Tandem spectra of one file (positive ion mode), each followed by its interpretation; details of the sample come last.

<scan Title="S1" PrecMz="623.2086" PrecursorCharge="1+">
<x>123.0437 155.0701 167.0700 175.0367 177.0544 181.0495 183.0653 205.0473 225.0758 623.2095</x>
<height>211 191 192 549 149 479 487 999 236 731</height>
<label>"C7H7O2+" "C8H11O3+" "C9H11O3+" "C8H8NaO3+" "C10H9O3+" "C9H9O4+" "C9H11O4+" "C9H10NaO4+" "C11H13O5+" "C31H36NaO12+ (precursor)"</label>
</scan>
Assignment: C31H36NaO12+; most likely C31H36O12 as [M+Na]+. No structure assigned. Eluted at 185 s.

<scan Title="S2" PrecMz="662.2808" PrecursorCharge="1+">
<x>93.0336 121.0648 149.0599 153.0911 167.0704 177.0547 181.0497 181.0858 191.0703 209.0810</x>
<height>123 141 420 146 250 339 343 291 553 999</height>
<label>"C6H5O+" "C8H9O+" "C9H9O2+" "C9H13O2+" "C9H11O3+" "C10H9O3+" "C9H9O4+" "C10H13O3+" "C11H11O3+" "C11H13O4+"</label>
</scan>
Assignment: C33H44NO13+; most likely C33H40O13 as [M+NH4]+. No structure assigned. Eluted at 205 s.

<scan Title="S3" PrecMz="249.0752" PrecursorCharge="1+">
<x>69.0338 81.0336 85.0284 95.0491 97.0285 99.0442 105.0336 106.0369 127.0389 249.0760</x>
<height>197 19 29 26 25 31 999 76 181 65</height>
<label>"C4H5O+" "" "" "" "" "" "C7H5O+" "" "C6H7O3+" "C13H13O5+ (precursor)"</label>
</scan>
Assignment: Composition C13H13O5+; not identified further. Eluted at 185 s.
Possible structures (probability): O=C(OC1C2OCC(O2)C2OC21)c1ccccc1 as [M+H]+, p=0.12; O=C(OC1COC2C(=O)COC12)c1ccccc1 as [M+H]+, p=0.12; O=C(OC1C(O)C2COC(O2)C1O)c1ccccc1 as [M+H-H2O]+, p=0.05; O=C(OC1C2COC(O2)C2OC12)c1ccccc1 as [M+H]+ (in silico), p=0.03; other, p=0.68

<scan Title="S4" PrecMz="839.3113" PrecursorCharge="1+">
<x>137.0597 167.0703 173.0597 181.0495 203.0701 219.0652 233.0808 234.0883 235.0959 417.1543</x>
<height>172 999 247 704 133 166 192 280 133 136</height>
<label>"C8H9O2+" "C9H11O3+" "C11H9O2+" "C9H9O4+" "C12H11O3+" "C12H11O4+" "C13H13O4+" "C13H14O4+•" "C13H15O4+" "C22H25O8+"</label>
</scan>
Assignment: Composition C43H51O17+; not identified further. Eluted at 200 s.

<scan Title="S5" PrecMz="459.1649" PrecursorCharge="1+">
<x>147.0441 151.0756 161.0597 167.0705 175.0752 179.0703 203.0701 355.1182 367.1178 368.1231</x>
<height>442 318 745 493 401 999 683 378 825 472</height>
<label>"C9H7O2+" "C9H11O2+" "C10H9O2+" "C9H11O3+" "C11H11O2+" "C10H11O3+" "C12H11O3+" "C20H19O6+" "C21H19O6+ (loss of C3H8O3)" ""</label>
</scan>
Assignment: Composition C24H27O9+; not identified further. Eluted at 195 s.

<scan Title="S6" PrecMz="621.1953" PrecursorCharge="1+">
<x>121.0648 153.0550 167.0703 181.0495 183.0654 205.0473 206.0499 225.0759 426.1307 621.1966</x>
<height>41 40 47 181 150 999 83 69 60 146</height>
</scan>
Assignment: Unassigned. Eluted at 191 s.

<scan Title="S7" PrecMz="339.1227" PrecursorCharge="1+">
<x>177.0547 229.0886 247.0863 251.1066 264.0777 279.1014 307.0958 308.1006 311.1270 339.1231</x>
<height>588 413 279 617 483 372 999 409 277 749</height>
<label>"C10H9O3+" "" "" "C17H15O2+ (loss of C3H4O3)" "C17H12O3+•" "C18H15O3+ (loss of C2H4O2)" "C19H15O4+ (loss of CH4O)" "" "C19H19O4+ (loss of CO)" "C20H19O5+ (precursor)"</label>
</scan>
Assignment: Composition C20H19O5+; not identified further. Possibly formed in the source. Eluted at 193 s.

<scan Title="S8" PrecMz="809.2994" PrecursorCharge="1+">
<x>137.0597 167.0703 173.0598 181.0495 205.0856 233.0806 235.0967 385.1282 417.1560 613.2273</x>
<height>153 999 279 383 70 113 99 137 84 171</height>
<label>"C8H9O2+" "C9H11O3+" "C11H9O2+" "C9H9O4+" "C12H13O3+" "C13H13O4+" "C13H15O4+" "C21H21O7+" "C22H25O8+" "C32H37O12+"</label>
</scan>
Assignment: C42H49O16+; most likely C42H48O16 as [M+H]+. No structure assigned. Eluted at 194 s.

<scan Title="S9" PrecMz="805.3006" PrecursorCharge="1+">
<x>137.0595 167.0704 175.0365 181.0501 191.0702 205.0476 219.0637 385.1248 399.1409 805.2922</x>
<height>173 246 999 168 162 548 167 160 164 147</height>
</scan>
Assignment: No annotation. Eluted at 193 s.

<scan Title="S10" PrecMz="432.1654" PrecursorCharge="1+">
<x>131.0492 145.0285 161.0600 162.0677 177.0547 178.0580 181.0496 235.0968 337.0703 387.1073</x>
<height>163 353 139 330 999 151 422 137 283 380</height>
<label>"C9H7O+" "C9H5O2+" "C10H9O2+" "C10H10O2+•" "C10H9O3+" "" "C9H9O4+" "C13H15O4+" "C19H13O6+ (loss of C3H13NO2)" "C20H19O8+ (loss of C2H7N)"</label>
</scan>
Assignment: Composition C22H26NO8+; not identified further. Eluted at 201 s.

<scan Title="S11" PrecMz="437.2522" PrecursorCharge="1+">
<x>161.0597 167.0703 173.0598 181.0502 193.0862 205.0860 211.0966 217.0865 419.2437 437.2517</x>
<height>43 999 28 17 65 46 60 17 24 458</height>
<label>"C10H9O2+" "C9H11O3+" "" "" "C11H13O3+" "C12H13O3+" "C11H15O4+" "" "" "C24H37O7+ (precursor)"</label>
</scan>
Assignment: C24H37O7+ fits the precursor and fragments; [M+H]+ of C24H36O7. Structure not assigned. Eluted at 196 s.

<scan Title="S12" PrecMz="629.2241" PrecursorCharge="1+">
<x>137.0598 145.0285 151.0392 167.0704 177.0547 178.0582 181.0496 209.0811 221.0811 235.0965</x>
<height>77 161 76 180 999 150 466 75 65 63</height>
<label>"C8H9O2+" "" "C8H7O3+" "C9H11O3+" "C10H9O3+" "" "C9H9O4+" "C11H13O4+" "C12H13O4+" "C13H15O4+"</label>
</scan>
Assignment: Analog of HDPP-syringaresinol (COc1cc(C(=O)C(CO)Oc2c(OC)cc(C3OCC4C(c5cc(OC)c(O)c(OC)c5)OCC34)cc2OC)cc(OC)c1O); mass difference -14.0157, -CH2. That gives C32H36O13 ([M+H]+). Treat the relationship as a lead only. Eluted at 202 s.

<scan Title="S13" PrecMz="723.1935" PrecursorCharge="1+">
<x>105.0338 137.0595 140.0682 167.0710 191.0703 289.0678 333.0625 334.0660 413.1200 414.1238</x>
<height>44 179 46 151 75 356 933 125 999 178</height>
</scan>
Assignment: Unknown. Eluted at 187 s.

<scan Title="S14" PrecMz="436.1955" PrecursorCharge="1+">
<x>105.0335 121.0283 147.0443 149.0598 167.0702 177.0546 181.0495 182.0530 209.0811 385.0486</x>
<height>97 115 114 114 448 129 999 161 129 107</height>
<label>"C7H5O+" "C7H5O2+" "C9H7O2+" "C9H9O2+" "C9H11O3+" "C10H9O3+" "C9H9O4+" "" "C11H13O4+" ""</label>
</scan>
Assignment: C22H30NO8+; most likely C22H26O8 as [M+NH4]+. No structure assigned. Eluted at 186 s.

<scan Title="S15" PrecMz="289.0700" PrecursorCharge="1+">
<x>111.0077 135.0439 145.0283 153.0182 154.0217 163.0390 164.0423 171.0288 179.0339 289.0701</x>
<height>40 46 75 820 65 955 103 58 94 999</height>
<label>"C5H3O3+" "C8H7O2+" "C9H5O2+" "C7H5O4+" "" "C9H7O3+" "" "C7H7O5+" "C9H7O4+" "C15H13O6+ (precursor)"</label>
</scan>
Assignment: [M+H]+, C15H12O6, O=C1CC(c2ccc(O)c(O)c2)Oc2cc(O)cc(O)c21, Eriodictyol [level 2] Ambiguous: 3-(3,4-Dihydroxyphenyl)-1-(2,4,6-trihydroxyphenyl)prop-2-en-1-one (O=C(C=Cc1ccc(O)c(O)c1)c1c(O)cc(O)cc1O) fits too. Compound class: Flavonoids. May be an in-source fragment of S13. Eluted at 189 s.

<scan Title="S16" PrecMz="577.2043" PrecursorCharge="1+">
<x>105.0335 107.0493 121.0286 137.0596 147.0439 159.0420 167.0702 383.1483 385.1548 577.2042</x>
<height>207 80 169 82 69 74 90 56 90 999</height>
<label>"C7H5O+" "C7H7O+" "C7H5O2+" "C8H9O2+" "C9H7O2+" "C8H8NaO2+" "C9H11O3+" "" "" "C30H34NaO10+ (precursor)"</label>
</scan>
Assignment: C30H34NaO10+; most likely C30H34O10 as [M+Na]+. No structure assigned. Eluted at 196 s.

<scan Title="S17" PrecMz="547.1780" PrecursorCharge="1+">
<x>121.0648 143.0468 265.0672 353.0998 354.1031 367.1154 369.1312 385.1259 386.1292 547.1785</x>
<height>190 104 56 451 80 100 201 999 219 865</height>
<label>"C8H9O+" "C8H8NaO+" "C11H14NaO6+" "C18H18NaO6+" "" "C19H20NaO6+" "C19H22NaO6+" "C19H22NaO7+" "" "C25H32NaO12+ (precursor)"</label>
</scan>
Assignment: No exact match. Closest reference: a known compound, COC(=O)C1=COC(OC2OC(CO)C(O)C(O)C2O)C(=CCOC(=O)C=Cc2ccccc2)C1CC(=O)OCCc1ccc(O)cc1 ([M+Na]+ 693.2154), shifted by -146.0368 (-C9H6O2). Formula C25H32O12, [M+Na]+. The link is tentative. Eluted at 190 s.

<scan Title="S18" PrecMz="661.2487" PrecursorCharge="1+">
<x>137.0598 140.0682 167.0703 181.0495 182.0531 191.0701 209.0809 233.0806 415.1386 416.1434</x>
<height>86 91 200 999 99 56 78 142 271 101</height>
<label>"C8H9O2+" "" "C9H11O3+" "C9H9O4+" "" "C11H11O3+" "C11H13O4+" "C13H13O4+" "C22H23O8+" ""</label>
</scan>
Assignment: C33H41O14+; most likely C33H40O14 as [M+H]+. No structure assigned. Class: Furanoid lignans. Eluted at 191 s.

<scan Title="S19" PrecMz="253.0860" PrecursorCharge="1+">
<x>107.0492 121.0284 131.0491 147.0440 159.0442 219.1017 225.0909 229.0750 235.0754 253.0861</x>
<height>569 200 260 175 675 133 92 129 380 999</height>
<label>"C7H7O+" "C7H5O2+" "C9H7O+" "C9H7O2+" "C10H7O2+ (loss of C6H6O)" "" "C15H13O2+ (loss of CO)" "" "C16H11O2+ (loss of H2O)" "C16H13O3+ (precursor)"</label>
</scan>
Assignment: Composition C16H13O3+; not identified further. Eluted at 183 s.

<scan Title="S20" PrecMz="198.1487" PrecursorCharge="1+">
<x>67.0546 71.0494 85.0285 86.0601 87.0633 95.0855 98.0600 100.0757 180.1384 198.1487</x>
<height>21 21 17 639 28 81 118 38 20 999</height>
<label>"" "" "" "C4H8NO+" "" "C7H11+" "C5H8NO+" "C5H10NO+ (loss of C6H10O)" "" "C11H20NO2+ (precursor)"</label>
</scan>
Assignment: Composition C11H20NO2+; not identified further. Class: Pyrrolidines. Eluted at 200 s.

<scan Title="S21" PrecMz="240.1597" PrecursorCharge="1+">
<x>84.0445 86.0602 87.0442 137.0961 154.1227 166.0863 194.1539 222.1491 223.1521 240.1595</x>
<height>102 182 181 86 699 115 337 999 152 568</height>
<label>"C4H6NO+" "C4H8NO+" "C4H7O2+" "C9H13O+" "C9H16NO+ (loss of C4H6O2)" "C9H12NO2+ (loss of C4H10O)" "C12H20NO+ (loss of CH2O2)" "C13H20NO2+ (loss of H2O)" "" "C13H22NO3+ (precursor)"</label>
</scan>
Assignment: Composition C13H22NO3+; not identified further. Eluted at 187 s.

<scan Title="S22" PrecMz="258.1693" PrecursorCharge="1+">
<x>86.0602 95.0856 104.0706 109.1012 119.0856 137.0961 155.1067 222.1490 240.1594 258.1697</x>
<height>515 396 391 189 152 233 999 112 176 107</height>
<label>"C4H8NO+" "C7H11+" "C4H10NO2+" "C8H13+" "C9H11+" "C9H13O+" "C9H15O2+" "C13H20NO2+ (loss of 2 H2O)" "C13H22NO3+ (loss of H2O)" "C13H24NO4+ (precursor)"</label>
</scan>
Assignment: C13H24NO4+; most likely C13H23NO4 as [M+H]+. No structure assigned. Eluted at 186 s.

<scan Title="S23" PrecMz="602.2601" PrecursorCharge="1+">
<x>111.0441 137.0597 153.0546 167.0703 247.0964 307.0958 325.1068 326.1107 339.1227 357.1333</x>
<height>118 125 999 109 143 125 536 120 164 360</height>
<label>"C6H7O2+" "C8H9O2+" "C8H9O3+" "C9H11O3+" "C14H15O4+" "C19H15O4+" "C19H17O5+" "" "C20H19O5+" "C20H21O6+"</label>
</scan>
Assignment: C31H40NO11+; most likely C31H36O11 as [M+NH4]+. No structure assigned. Eluted at 194 s.
Possible structures for C31H36O11 [M+NH4]+ (probability): buddlenol B, COc1cc(C(O)C(CO)Oc2c(OC)cc(C3Oc4c(OC)cc(C=CCO)cc4C3CO)cc2OC)ccc1O, p=0.19; COC1=CC2(C=C(OC)C1=O)C(CO)C(c1ccc(O)c(OC)c1)OC2C(CO)Oc1ccc(C=CCO)cc1OC, p=0.04; Hedyotol C, COc1cc(C(O)C(CO)Oc2c(OC)cc(C3OCC4C(c5ccc(O)c(OC)c5)OCC34)cc2OC)ccc1O, p=0.04; other, p=0.73

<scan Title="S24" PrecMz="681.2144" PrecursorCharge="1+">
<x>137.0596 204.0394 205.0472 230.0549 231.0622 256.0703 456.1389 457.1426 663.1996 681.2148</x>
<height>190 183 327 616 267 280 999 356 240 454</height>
<label>"C8H9O2+" "C9H9NaO4+•" "C9H10NaO4+" "C11H11NaO4+•" "C11H12NaO4+" "C13H13NaO4+•" "C22H25NaO9+•" "" "" "C33H38NaO14+ (precursor)"</label>
</scan>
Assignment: C33H38NaO14+; most likely C33H38O14 as [M+Na]+. No structure assigned. Eluted at 199 s.

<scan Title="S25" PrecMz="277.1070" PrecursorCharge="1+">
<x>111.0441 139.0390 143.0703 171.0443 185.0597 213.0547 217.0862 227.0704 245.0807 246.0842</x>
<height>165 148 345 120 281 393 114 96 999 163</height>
<label>"C6H7O2+" "C7H7O3+" "C7H11O3+" "C11H7O2+" "C12H9O2+ (loss of C3H8O3)" "C13H9O3+ (loss of C2H8O2)" "C13H13O3+ (loss of C2H4O2)" "C14H11O3+ (loss of CH6O2)" "C14H13O4+ (loss of CH4O)" ""</label>
</scan>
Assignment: C15H17O5+; most likely C15H16O5 as [M+H]+. No structure assigned. Eluted at 198 s.
Possible structures for C15H16O5 [M+H]+ (probability): 9a-hydroxy-1,4a-dimethoxy-4,9-dihydroxanthen-3-one, COC1=CC(=O)CC2(OC)Oc3ccccc3CC12O, p=0.13; other, p=0.87

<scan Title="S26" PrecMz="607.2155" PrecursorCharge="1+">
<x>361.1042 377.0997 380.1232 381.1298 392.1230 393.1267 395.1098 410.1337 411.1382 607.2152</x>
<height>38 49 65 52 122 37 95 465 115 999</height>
<label>"C20H18NaO5+" "C20H18NaO6+" "C20H21NaO6+•" "C20H22NaO6+" "C21H21NaO6+•" "" "C20H20NaO7+" "C21H23NaO7+•" "" "C31H36NaO11+ (precursor)"</label>
</scan>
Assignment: C31H36NaO11+; most likely C31H36O11 as [M+Na]+. No structure assigned. Class: 2-arylbenzofuran flavonoids. Eluted at 193 s.
Possible structures for C31H36O11 [M+Na]+ (probability): buddlenol B, COc1cc(C(O)C(CO)Oc2c(OC)cc(C3Oc4c(OC)cc(C=CCO)cc4C3CO)cc2OC)ccc1O, p=0.47; other, p=0.53

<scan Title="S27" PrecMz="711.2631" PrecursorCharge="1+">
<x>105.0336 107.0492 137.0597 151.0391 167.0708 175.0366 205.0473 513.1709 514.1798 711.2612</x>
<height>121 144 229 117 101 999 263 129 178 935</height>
<label>"C7H5O+" "C7H7O+" "C8H9O2+" "C8H7O3+" "C9H11O3+" "C8H8NaO3+" "C9H10NaO4+" "C25H30NaO10+" "C25H31NaO10+•" "C35H44NaO14+ (precursor)"</label>
</scan>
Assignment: C35H44NaO14+; most likely C35H44O14 as [M+Na]+. No structure assigned. Eluted at 197 s.

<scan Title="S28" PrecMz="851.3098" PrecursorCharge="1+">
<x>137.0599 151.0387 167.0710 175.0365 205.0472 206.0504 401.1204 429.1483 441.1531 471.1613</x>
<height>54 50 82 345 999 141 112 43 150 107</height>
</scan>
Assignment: Unknown. Eluted at 183 s.

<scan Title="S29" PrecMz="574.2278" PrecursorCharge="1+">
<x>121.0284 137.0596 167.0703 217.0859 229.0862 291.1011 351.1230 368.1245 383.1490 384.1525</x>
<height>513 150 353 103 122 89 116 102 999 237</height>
<label>"C7H5O2+" "C8H9O2+" "C9H11O3+" "C13H13O3+" "C14H13O3+" "C19H15O3+" "C21H19O5+" "C21H20O6+•" "C22H23O6+" ""</label>
</scan>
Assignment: C29H36NO11+; most likely C29H32O11 as [M+NH4]+. No structure assigned. Eluted at 196 s.
Possible structures for C29H32O11 [M+NH4]+ (probability): SP(8-8)S, COc1cc(C(O)C2COC(c3cc(OC)c(O)c(OC)c3)C2COC(=O)c2ccc(O)cc2)cc(OC)c1O, p=0.25; other, p=0.75

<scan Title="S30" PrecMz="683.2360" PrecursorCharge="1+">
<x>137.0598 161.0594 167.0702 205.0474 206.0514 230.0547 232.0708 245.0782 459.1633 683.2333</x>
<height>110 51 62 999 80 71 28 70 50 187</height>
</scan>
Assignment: No confident match or formula. Eluted at 195 s.

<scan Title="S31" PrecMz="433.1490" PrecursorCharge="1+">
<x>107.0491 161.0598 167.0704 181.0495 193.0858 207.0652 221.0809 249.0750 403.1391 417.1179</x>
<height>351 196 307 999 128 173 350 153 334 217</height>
<label>"C7H7O+" "C10H9O2+" "C9H11O3+" "C9H9O4+" "C11H13O3+" "C11H11O4+" "C12H13O4+" "C13H13O5+" "C21H23O8+ (loss of CH2O)" "C21H21O9+ (loss of CH4)"</label>
</scan>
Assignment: Composition C22H25O9+; not identified further. Eluted at 193 s.

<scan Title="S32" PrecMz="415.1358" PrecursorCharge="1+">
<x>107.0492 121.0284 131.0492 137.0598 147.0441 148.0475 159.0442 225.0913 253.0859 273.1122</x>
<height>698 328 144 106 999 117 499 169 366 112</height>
<label>"C7H7O+" "C7H5O2+" "C9H7O+" "C8H9O2+" "C9H7O2+" "" "C10H7O2+" "C15H13O2+" "C16H13O3+" "C16H17O4+"</label>
</scan>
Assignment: Composition C22H23O8+; not identified further. Eluted at 184 s.

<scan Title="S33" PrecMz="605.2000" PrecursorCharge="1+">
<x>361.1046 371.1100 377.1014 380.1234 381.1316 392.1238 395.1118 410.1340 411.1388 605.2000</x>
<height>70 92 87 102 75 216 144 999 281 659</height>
<label>"C20H18NaO5+" "C18H20NaO7+" "" "" "" "" "" "" "" "C31H34NaO11+ (precursor)"</label>
</scan>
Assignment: C31H34NaO11+; most likely C31H34O11 as [M+Na]+. No structure assigned. Class: 2-arylbenzofuran flavonoids. Eluted at 205 s.
Possible structures for C31H34O11 [M+Na]+ (probability): COc1cc(C(=O)C(CO)Oc2c(OC)cc(C3Oc4c(OC)cc(C=CCO)cc4C3CO)cc2OC)ccc1O (in silico), p=0.18; other, p=0.82

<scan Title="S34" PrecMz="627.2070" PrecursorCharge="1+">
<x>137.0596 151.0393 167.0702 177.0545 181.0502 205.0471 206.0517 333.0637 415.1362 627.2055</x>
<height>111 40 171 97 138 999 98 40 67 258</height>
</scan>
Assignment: No annotation. Eluted at 185 s.

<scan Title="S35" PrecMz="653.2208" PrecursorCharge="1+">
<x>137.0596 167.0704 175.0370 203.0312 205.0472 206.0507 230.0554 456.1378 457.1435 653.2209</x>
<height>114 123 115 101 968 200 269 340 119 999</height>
<label>"C8H9O2+" "C9H11O3+" "C8H8NaO3+" "C9H8NaO4+" "C9H10NaO4+" "" "C11H11NaO4+•" "C22H25NaO9+•" "" "C32H38NaO13+ (precursor)"</label>
</scan>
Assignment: C32H38NaO13+; most likely C32H38O13 as [M+Na]+. No structure assigned. Class: Furanoid lignans. Eluted at 188 s.

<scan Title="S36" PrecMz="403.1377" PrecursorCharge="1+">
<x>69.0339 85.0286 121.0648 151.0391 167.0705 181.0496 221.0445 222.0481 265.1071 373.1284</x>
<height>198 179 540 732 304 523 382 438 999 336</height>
<label>"C4H5O+" "C4H5O2+" "C8H9O+" "C8H7O3+" "C9H11O3+" "C9H9O4+" "C11H9O5+" "" "C14H17O5+" "C20H21O7+ (loss of CH2O)"</label>
</scan>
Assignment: C21H23O8+; most likely C21H22O8 as [M+H]+. No structure assigned. Eluted at 190 s.

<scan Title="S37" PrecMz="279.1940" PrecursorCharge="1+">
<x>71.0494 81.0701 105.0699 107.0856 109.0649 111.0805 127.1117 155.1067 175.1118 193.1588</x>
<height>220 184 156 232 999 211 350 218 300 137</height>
<label>"C4H7O+" "C6H9+" "C8H9+" "C8H11+" "C7H9O+" "C7H11O+" "C8H15O+" "C9H15O2+" "C12H15O+" "C13H21O+ (loss of C4H6O2)"</label>
</scan>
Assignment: Composition C17H27O3+; not identified further. Eluted at 199 s.

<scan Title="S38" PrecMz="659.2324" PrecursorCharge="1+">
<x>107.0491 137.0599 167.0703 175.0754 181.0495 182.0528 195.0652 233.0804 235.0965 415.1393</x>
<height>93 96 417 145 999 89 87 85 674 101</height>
<label>"C7H7O+" "C8H9O2+" "C9H11O3+" "C11H11O2+" "C9H9O4+" "" "C10H11O4+" "C13H13O4+" "C13H15O4+" "C22H23O8+"</label>
</scan>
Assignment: C33H39O14+; most likely C33H38O14 as [M+H]+. No structure assigned. Class: Furanoid lignans. Eluted at 200 s.

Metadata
Organism or sample type: Mus musculus
Acquired on: Q Exactive
Study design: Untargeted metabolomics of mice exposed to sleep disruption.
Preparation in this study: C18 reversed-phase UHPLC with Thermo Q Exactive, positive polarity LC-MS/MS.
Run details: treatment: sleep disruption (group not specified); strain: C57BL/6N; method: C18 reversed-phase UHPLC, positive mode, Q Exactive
Data set: ONR MouseStudy
Tags: Sleep disruption
MassIVE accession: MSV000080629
